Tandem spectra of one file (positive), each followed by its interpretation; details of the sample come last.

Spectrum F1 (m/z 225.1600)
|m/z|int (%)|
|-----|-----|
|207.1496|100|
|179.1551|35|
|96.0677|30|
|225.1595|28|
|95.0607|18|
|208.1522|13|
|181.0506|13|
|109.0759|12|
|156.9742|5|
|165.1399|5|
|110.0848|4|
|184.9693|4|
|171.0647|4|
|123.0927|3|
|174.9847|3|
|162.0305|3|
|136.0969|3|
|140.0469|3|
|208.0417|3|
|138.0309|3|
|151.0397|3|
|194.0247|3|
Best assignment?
Likely formula C12H20N2O2 ([M+H]+, ion C12H21N2O2+). Likely class: Fatty Acyls. Estimated probability 0.97. RT 3.7 min.
Annotated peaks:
- 95.0607: C5H7N2+
- 109.0759: C6H9N2+
- 165.1399: C10H17N2+
- 179.1551: C11H19N2+
- 207.1496: C12H19N2O+
- 225.1595: precursor
Structure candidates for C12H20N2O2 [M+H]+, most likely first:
- 8-(1-methylimidazol-2-yl)octanoic acid, Cn1ccnc1CCCCCCCC(=O)O (50%)
- other (50%)

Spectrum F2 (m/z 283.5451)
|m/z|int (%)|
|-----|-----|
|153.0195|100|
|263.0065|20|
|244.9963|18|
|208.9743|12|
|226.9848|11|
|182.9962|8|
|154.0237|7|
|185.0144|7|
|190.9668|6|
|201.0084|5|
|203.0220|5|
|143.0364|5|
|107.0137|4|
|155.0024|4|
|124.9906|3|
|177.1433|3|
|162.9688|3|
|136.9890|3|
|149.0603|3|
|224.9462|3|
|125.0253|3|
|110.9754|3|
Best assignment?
Not annotated. RT 3.8 min.

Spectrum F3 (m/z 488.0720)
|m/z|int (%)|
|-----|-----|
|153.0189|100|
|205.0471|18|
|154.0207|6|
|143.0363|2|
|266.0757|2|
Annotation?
No confident match or formula. RT 3.8 min.

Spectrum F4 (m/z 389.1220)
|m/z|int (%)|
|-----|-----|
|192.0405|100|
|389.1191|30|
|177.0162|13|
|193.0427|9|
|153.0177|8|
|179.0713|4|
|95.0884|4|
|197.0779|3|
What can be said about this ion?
Likely formula C18H22O8 ([M+Na]+, ion C18H22NaO8+). Estimated probability 0.98. RT 4.0 min.
Annotated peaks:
- 153.0177: C7H5O4+
- 177.0162: C7H6NaO4+
- 192.0405: C8H9NaO4+•
- 389.1191: precursor
Structure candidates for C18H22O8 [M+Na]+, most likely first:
- COc1cc(C(O)C(CO)Oc2c(OC)cc(O)cc2OC)ccc1O (15%)
- COc1cc(C(O)COc2c(OC)cc(O)cc2OC)cc(OC)c1O (in silico) (3%)
- other (82%)

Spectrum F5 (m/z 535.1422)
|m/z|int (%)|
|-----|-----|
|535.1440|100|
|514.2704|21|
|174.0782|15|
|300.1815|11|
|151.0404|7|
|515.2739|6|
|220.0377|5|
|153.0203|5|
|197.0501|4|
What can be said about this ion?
Not annotated. RT 4.0 min.

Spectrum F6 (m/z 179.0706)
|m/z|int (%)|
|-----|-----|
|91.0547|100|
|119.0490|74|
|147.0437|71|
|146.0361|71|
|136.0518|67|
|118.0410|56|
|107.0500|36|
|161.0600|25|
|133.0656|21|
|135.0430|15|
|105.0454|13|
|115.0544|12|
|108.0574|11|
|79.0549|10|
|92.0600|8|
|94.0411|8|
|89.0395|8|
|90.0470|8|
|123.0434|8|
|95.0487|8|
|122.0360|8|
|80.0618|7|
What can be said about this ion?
Likely formula C10H10O3 ([M+H]+, ion C10H11O3+). Estimated probability 0.96. RT 4.2 min.
Annotated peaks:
- 79.0549: C6H7+
- 89.0395: C7H5+
- 91.0547: C7H7+
- 95.0487: C6H7O+
- 107.0500: C7H7O+
- 108.0574: C7H8O+•
- 115.0544: C9H7+
- 118.0410: C8H6O+•
- 119.0490: C8H7O+
- 123.0434: C7H7O2+
- 133.0656: C9H9O+
- 136.0518: C8H8O2+•
- 146.0361: C9H6O2+•
- 147.0437: C9H7O2+
- 161.0600: C10H9O2+
Structure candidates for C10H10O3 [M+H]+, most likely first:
- Coniferyl aldehyde, COc1cc(C=CC=O)ccc1O (12%)
- 3-(3-hydroxy-4-methoxyphenyl)prop-2-enal, COc1ccc(C=CC=O)cc1O (5%)
- other (83%)

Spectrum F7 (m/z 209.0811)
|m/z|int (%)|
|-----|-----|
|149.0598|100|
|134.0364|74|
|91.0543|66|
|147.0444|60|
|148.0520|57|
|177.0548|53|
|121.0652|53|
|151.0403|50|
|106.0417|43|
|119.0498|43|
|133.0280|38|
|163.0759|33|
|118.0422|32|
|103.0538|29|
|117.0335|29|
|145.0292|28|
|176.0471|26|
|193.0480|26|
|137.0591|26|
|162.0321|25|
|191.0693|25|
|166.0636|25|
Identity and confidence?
The ion is C11H13O4+. Estimated probability 1.00. RT 4.3 min.
Annotated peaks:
- 91.0543: C7H7+
- 103.0538: C8H7+
- 106.0417: C7H6O+•
- 117.0335: C8H5O+
- 118.0422: C8H6O+•
- 119.0498: C8H7O+
- 121.0652: C8H9O+
- 133.0280: C8H5O2+
- 134.0364: C8H6O2+•
- 137.0591: C8H9O2+
- 145.0292: C9H5O2+
- 147.0444: C9H7O2+
- 148.0520: C9H8O2+•
- 149.0598: C9H9O2+
- 151.0403: C8H7O3+
- 162.0321: C9H6O3+•
- 163.0759: C10H11O2+
- 166.0636: C9H10O3+•
- 176.0471: C10H8O3+•
- 177.0548: C10H9O3+
Structure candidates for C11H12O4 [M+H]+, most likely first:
- Sinapaldehyde, COc1cc(C=CC=O)cc(OC)c1O (15%)
- other (85%)

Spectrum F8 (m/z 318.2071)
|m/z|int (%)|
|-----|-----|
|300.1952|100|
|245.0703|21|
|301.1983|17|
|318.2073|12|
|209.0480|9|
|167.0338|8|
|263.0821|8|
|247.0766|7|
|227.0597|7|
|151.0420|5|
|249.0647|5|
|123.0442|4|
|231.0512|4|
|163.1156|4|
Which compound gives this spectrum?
The ion is C19H28NO3+. Estimated probability 0.91. RT 4.3 min.
Annotated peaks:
- 123.0442: C7H7O2+
- 300.1952: C19H26NO2+
- 318.2073: precursor

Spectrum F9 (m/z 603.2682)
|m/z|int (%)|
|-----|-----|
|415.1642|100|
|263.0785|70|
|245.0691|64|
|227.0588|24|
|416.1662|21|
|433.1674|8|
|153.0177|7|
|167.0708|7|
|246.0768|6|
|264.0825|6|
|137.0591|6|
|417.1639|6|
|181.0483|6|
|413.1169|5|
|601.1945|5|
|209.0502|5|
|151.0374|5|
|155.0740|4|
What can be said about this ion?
Not annotated. RT 4.3 min.

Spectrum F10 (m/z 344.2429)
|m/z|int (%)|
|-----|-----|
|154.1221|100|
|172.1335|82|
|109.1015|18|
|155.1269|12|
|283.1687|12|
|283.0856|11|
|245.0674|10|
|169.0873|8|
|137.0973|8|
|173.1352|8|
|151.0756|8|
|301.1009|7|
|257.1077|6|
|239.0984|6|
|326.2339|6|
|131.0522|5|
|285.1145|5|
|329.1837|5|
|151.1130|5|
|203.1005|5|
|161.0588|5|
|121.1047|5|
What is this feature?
The ion is C18H34NO5+. Estimated probability 0.97. RT 4.4 min.
Annotated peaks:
- 109.1015: C8H13+
- 137.0973: C9H13O+
- 151.0756: C9H11O2+
- 151.1130: C10H15O+
- 154.1221: C9H16NO+
- 169.0873: C9H13O3+
- 172.1335: C9H18NO2+
- 326.2339: C18H32NO4+

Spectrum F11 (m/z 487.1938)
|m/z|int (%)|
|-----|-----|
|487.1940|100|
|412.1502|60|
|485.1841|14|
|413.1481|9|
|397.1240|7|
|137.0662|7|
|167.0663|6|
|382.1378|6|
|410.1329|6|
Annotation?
Likely formula C24H32O9 ([M+Na]+, ion C24H32NaO9+). Estimated probability 0.90. RT 4.4 min.
Annotated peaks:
- 397.1240: C20H22NaO7+
- 487.1940: precursor
Structure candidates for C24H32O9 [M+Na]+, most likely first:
- COc1cc(C2Oc3c(OC)cc(CCCO)cc3C2CO)cc(OC)c1OC(CO)CO (49%)
- COc1cc(CC=Cc2cc(OC)c(OCC(O)CO)c(OC)c2)ccc1OCC(O)CO (6%)
- COc1cc(C2Oc3c(OC)cc(CCCO)cc3C2CO)cc(CO)c1OC(CO)CO (4%)
- other (41%)

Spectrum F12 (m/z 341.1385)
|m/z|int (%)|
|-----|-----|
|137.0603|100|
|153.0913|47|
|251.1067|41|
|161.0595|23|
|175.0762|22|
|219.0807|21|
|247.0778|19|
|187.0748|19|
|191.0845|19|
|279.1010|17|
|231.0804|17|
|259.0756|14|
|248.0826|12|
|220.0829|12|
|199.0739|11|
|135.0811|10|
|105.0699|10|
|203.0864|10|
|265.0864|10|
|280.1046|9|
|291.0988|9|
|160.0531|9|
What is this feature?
The ion is C20H21O5+. Estimated probability 1.00. RT 4.6 min.
Annotated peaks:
- 105.0699: C8H9+
- 135.0811: C9H11O+
- 137.0603: C8H9O2+
- 153.0913: C9H13O2+
- 161.0595: C10H9O2+
- 175.0762: C11H11O2+
- 187.0748: C12H11O2+
- 203.0864: C16H11+
- 219.0807: C16H11O+
- 231.0804: C17H11O+
- 248.0826: C17H12O2+•
- 251.1067: C17H15O2+
- 259.0756: C18H11O2+
- 265.0864: C17H13O3+
- 279.1010: C18H15O3+
Structure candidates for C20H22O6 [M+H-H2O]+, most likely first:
- Dehydrodiconiferyl alcohol, COc1cc(C2Oc3c(OC)cc(C=CCO)cc3C2CO)ccc1O (9%)
- COc1cc(C2Oc3cc(C=CCO)cc(OC)c3C2CO)ccc1O (3%)
- other (88%)

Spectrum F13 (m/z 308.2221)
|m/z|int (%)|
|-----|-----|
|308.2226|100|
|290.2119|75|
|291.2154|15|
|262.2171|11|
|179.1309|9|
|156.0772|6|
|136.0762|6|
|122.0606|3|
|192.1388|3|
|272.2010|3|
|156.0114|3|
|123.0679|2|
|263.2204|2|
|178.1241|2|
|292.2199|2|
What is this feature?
Likely formula C18H29NO3 ([M+H]+, ion C18H30NO3+). Likely class: Pyridines and derivatives. Estimated probability 1.00. RT 4.8 min.
Annotated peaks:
- 122.0606: C7H8NO+
- 136.0762: C8H10NO+
- 179.1309: C11H17NO+•
- 192.1388: C12H18NO+
- 262.2171: C17H28NO+
- 290.2119: C18H28NO2+
- 308.2226: precursor

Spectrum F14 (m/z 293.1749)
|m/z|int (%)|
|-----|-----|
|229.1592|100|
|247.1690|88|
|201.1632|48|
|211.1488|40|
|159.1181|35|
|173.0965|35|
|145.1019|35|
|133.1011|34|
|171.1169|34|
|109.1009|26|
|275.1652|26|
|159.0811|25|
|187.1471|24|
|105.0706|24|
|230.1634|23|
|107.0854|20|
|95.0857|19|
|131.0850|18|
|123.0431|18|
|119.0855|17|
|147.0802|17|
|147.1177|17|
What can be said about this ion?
Likely formula C17H24O4 ([M+H]+, ion C17H25O4+). Estimated probability 0.97. RT 5.0 min.
Annotated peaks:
- 95.0857: C7H11+
- 105.0706: C8H9+
- 107.0854: C8H11+
- 109.1009: C8H13+
- 119.0855: C9H11+
- 131.0850: C10H11+
- 133.1011: C10H13+
- 145.1019: C11H13+
- 147.0802: C10H11O+
- 147.1177: C11H15+
- 159.0811: C11H11O+
- 159.1181: C12H15+
- 171.1169: C13H15+
- 173.0965: C12H13O+
- 201.1632: C15H21+
- 211.1488: C16H19+
- 229.1592: C16H21O+
- 247.1690: C16H23O2+
- 275.1652: C17H23O3+
Structure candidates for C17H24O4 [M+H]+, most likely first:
- Aquilarabietic acid K, CC1(C(=O)O)CCCC2(C)C3CCC(=O)CC3C(=O)CC12 (37%)
- CC1(C(=O)O)CCCC2(C)C3CCC(=O)C(O)=C3CCC12 (6%)
- CC1(C(=O)O)CCCC2(C)C1CCC13OC1C(=O)CCC23 (4%)
- other (53%)

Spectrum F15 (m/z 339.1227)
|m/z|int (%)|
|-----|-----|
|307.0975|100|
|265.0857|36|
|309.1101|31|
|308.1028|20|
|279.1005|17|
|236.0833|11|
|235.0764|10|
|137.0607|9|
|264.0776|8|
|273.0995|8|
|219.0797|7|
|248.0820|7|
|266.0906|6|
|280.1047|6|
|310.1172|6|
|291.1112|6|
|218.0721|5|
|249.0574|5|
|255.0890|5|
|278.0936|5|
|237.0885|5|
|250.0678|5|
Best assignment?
The ion is C20H19O5+. Estimated probability 0.99. RT 5.0 min.
Annotated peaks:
- 137.0607: C8H9O2+
- 219.0797: C16H11O+
- 235.0764: C16H11O2+
- 236.0833: C16H12O2+•
- 265.0857: C17H13O3+
- 279.1005: C18H15O3+
- 307.0975: C19H15O4+

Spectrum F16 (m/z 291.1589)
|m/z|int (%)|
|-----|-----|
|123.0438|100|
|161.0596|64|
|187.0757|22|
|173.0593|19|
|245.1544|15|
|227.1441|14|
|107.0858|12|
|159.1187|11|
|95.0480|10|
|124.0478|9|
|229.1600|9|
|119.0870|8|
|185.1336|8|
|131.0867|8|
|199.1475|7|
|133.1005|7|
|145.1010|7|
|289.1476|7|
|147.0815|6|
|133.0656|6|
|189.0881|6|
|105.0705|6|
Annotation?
The ion is C17H23O4+. Estimated probability 1.00. RT 5.2 min.
Annotated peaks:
- 105.0705: C8H9+
- 107.0858: C8H11+
- 123.0438: C7H7O2+
- 131.0867: C10H11+
- 133.0656: C9H9O+
- 133.1005: C10H13+
- 145.1010: C11H13+
- 147.0815: C10H11O+
- 161.0596: C10H9O2+
- 173.0593: C11H9O2+
- 185.1336: C14H17+
- 187.0757: C12H11O2+
- 199.1475: C15H19+
- 227.1441: C16H19O+
- 229.1600: C16H21O+
- 245.1544: C16H21O2+

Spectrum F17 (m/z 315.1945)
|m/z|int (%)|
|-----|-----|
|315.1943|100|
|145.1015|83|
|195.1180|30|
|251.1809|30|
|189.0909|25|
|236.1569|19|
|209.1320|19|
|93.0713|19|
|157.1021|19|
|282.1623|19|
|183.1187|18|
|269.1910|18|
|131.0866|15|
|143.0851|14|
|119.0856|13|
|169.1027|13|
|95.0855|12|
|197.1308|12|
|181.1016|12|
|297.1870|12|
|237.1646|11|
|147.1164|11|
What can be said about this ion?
The ion is C20H27O3+. Likely class: Prenol lipids. Estimated probability 1.00. RT 5.3 min.
Annotated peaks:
- 95.0855: C7H11+
- 119.0856: C9H11+
- 131.0866: C10H11+
- 143.0851: C11H11+
- 145.1015: C11H13+
- 147.1164: C11H15+
- 157.1021: C12H13+
- 169.1027: C13H13+
- 181.1016: C14H13+
- 189.0909: C12H13O2+
- 195.1180: C15H15+
- 209.1320: C16H17+
- 236.1569: C18H20+•
- 237.1646: C18H21+
- 251.1809: C19H23+
- 269.1910: C19H25O+
- 282.1623: C19H22O2+•
- 297.1870: C20H25O2+
- 315.1943: precursor

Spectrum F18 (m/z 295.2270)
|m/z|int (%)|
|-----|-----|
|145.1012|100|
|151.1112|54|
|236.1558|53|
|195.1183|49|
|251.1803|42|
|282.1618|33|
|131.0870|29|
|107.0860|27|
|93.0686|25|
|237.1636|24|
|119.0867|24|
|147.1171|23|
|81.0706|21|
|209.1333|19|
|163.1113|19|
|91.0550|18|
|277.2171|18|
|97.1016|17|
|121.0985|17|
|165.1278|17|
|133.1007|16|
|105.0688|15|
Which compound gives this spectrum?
The ion is C18H31O3+. Estimated probability 1.00. RT 5.3 min.
Annotated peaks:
- 81.0706: C6H9+
- 91.0550: C7H7+
- 97.1016: C7H13+
- 107.0860: C8H11+
- 119.0867: C9H11+
- 133.1007: C10H13+
- 145.1012: C11H13+
- 147.1171: C11H15+
- 151.1112: C10H15O+
- 163.1113: C11H15O+
- 165.1278: C11H17O+
- 277.2171: C18H29O2+

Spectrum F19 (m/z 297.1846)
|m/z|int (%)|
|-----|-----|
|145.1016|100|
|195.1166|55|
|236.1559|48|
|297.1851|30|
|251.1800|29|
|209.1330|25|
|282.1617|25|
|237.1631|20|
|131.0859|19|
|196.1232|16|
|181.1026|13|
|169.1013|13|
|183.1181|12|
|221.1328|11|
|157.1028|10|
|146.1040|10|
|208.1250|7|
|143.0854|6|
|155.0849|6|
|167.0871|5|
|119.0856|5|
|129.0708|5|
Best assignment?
The ion is C20H25O2+. Likely class: Prenol lipids. Estimated probability 1.00. RT 5.4 min.
Annotated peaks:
- 119.0856: C9H11+
- 129.0708: C10H9+
- 131.0859: C10H11+
- 143.0854: C11H11+
- 145.1016: C11H13+
- 155.0849: C12H11+
- 167.0871: C13H11+
- 169.1013: C13H13+
- 181.1026: C14H13+
- 183.1181: C14H15+
- 195.1166: C15H15+
- 209.1330: C16H17+
- 221.1328: C17H17+
- 236.1559: C18H20+•
- 237.1631: C18H21+
- 251.1800: C19H23+
- 282.1617: C19H22O2+•
- 297.1851: precursor

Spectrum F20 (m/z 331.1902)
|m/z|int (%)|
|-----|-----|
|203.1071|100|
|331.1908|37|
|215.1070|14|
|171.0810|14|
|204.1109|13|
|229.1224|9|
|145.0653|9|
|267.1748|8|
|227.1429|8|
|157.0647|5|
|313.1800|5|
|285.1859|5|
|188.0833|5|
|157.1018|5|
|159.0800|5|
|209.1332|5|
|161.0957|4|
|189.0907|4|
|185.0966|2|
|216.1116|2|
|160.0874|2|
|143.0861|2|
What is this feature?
The ion is C20H27O4+. Likely class: Prenol lipids. Estimated probability 1.00. RT 5.5 min.
Annotated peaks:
- 145.0653: C10H9O+
- 157.0647: C11H9O+
- 157.1018: C12H13+
- 159.0800: C11H11O+
- 161.0957: C11H13O+
- 171.0810: C12H11O+
- 203.1071: C13H15O2+
- 209.1332: C16H17+
- 215.1070: C14H15O2+
- 227.1429: C16H19O+
- 229.1224: C15H17O2+
- 267.1748: C19H23O+
- 285.1859: C19H25O2+
- 313.1800: C20H25O3+
- 331.1908: precursor

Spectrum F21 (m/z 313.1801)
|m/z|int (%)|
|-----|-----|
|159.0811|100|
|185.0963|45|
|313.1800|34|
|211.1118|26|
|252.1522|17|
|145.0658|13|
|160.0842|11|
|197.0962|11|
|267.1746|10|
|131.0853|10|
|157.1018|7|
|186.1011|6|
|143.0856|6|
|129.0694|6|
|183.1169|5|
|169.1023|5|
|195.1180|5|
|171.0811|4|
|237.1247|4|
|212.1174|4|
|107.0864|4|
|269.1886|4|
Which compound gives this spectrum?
The ion is C20H25O3+. Likely class: Prenol lipids. Estimated probability 1.00. RT 5.5 min.
Annotated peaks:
- 129.0694: C10H9+
- 131.0853: C10H11+
- 143.0856: C11H11+
- 145.0658: C10H9O+
- 157.1018: C12H13+
- 159.0811: C11H11O+
- 169.1023: C13H13+
- 171.0811: C12H11O+
- 183.1169: C14H15+
- 185.0963: C13H13O+
- 195.1180: C15H15+
- 197.0962: C14H13O+
- 211.1118: C15H15O+
- 252.1522: C18H20O+•
- 267.1746: C19H23O+
- 313.1800: precursor

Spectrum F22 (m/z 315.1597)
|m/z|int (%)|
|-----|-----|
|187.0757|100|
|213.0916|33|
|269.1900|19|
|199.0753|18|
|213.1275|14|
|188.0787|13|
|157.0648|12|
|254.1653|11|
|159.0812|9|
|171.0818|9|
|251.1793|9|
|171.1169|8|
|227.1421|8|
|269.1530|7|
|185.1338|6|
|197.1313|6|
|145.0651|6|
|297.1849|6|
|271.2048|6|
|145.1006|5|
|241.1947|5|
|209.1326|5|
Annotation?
The ion is C19H23O4+. Estimated probability 0.98. RT 5.6 min.
Annotated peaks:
- 145.0651: C10H9O+
- 145.1006: C11H13+
- 157.0648: C11H9O+
- 159.0812: C11H11O+
- 171.0818: C12H11O+
- 171.1169: C13H15+
- 185.1338: C14H17+
- 187.0757: C12H11O2+
- 199.0753: C13H11O2+
- 209.1326: C16H17+
- 213.0916: C14H13O2+
- 213.1275: C15H17O+
- 227.1421: C16H19O+
- 254.1653: C18H22O+•
- 269.1530: C18H21O2+

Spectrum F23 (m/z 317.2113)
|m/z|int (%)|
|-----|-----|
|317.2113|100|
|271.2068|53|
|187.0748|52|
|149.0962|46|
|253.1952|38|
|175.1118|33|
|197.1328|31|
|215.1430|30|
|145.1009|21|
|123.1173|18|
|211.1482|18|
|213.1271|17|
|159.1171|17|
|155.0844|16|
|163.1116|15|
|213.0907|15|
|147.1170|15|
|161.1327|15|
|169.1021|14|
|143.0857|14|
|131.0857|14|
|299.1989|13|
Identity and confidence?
The ion is C20H29O3+. Estimated probability 1.00. RT 5.6 min.
Annotated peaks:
- 123.1173: C9H15+
- 131.0857: C10H11+
- 143.0857: C11H11+
- 145.1009: C11H13+
- 147.1170: C11H15+
- 149.0962: C10H13O+
- 159.1171: C12H15+
- 161.1327: C12H17+
- 163.1116: C11H15O+
- 169.1021: C13H13+
- 175.1118: C12H15O+
- 187.0748: C12H11O2+
- 197.1328: C15H17+
- 211.1482: C16H19+
- 213.1271: C15H17O+
- 215.1430: C15H19O+
- 253.1952: C19H25+
- 271.2068: C19H27O+
- 317.2113: precursor

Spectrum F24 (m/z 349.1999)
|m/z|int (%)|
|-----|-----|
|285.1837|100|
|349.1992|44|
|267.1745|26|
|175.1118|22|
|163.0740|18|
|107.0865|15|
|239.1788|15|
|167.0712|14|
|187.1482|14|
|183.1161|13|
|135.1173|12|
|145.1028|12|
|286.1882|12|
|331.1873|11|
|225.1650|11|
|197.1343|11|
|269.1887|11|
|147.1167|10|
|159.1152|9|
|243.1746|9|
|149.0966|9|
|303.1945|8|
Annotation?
Likely formula C20H28O5 ([M+H]+, ion C20H29O5+). Estimated probability 0.94. RT 5.7 min.
Annotated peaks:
- 107.0865: C8H11+
- 135.1173: C10H15+
- 147.1167: C11H15+
- 149.0966: C10H13O+
- 167.0712: C9H11O3+
- 175.1118: C12H15O+
- 183.1161: C14H15+
- 187.1482: C14H19+
- 197.1343: C15H17+
- 225.1650: C17H21+
- 239.1788: C18H23+
- 243.1746: C17H23O+
- 267.1745: C19H23O+
- 269.1887: C19H25O+
- 285.1837: C19H25O2+
- 303.1945: C19H27O3+
- 349.1992: precursor

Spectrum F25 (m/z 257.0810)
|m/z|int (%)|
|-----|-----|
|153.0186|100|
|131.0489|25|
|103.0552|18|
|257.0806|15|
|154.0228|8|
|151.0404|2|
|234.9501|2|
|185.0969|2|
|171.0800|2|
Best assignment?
[M+H]+ of Pinocembrin (C15H12O4); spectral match. O=C1CC(c2ccccc2)Oc2cc(O)cc(O)c21 No standard was run, so an isomer is possible. Class: Phenylpropanoids and polyketides > Flavonoids. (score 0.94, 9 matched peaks). RT 5.8 min.
Annotated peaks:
- 103.0552: C8H7+
- 131.0489: C9H7O+
- 151.0404: C8H7O3+
- 153.0186: C7H5O4+
- 257.0806: precursor

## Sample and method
Source: Mus musculus
Mass spectrometer: maXis
Preparation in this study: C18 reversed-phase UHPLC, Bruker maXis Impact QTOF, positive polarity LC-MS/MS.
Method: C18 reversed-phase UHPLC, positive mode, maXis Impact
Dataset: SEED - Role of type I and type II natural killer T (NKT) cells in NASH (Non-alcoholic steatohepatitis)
